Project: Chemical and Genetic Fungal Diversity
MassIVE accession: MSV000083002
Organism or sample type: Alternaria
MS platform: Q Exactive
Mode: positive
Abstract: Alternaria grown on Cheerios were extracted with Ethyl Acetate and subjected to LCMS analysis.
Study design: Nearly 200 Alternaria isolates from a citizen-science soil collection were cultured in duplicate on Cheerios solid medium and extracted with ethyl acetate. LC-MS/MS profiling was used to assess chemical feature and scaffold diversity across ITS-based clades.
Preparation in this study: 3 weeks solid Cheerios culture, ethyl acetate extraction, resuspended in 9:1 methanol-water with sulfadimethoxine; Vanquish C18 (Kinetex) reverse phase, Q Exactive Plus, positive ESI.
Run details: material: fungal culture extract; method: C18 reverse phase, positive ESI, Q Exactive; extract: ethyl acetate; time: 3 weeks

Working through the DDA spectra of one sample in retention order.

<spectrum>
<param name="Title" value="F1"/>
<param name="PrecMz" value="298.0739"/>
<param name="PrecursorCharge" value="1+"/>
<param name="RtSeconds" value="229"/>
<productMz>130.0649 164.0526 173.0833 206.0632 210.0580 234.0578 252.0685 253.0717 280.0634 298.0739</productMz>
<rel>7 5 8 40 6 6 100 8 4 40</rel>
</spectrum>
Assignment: Ion formula C13H16NO5S+; adduct and structure open. Confidence 0.98.
Peak formulas, by exact mass: 130.0649 C9H8N+; 164.0526 C9H10NS+; 206.0632 C11H12NOS+ (C2H4O4 lost); 210.0580 C10H12NO2S+ (C3H4O3 lost); 234.0578 C12H12NO2S+ (CH2O2 + H2O lost); 252.0685 C12H14NO3S+ (CH2O2 lost); 298.0739 C13H16NO5S+ (precursor)

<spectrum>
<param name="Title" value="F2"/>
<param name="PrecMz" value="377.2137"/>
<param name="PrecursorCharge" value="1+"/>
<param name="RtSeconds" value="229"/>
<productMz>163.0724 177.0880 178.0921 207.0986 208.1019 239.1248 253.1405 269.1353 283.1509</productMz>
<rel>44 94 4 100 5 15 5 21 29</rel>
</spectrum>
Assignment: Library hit: N(CO)(COC)c1nc(N(COC)COC)nc(N(COC)COC)n1; C14H28N6O6; [M+H]+.
Peak formulas, by exact mass: 163.0724 C6H7N6+; 177.0880 C7H9N6+; 207.0986 C8H11N6O+; 283.1509 C11H19N6O3+ (C3H10O3 lost)

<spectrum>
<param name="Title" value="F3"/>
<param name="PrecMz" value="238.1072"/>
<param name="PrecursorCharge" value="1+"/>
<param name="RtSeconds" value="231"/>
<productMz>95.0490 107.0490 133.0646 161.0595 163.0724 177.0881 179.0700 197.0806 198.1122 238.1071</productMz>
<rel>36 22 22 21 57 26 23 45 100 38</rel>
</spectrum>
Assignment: Ion formula C12H16NO4+; adduct and structure open. Confidence 0.95.
Peak formulas, by exact mass: 95.0490 C6H7O+; 107.0490 C7H7O+; 133.0646 C9H9O+; 161.0595 C10H9O2+ (C2H7NO2 lost); 179.0700 C10H11O3+ (C2H5NO lost); 197.0806 C10H13O4+ (C2H3N lost); 238.1071 C12H16NO4+ (precursor)
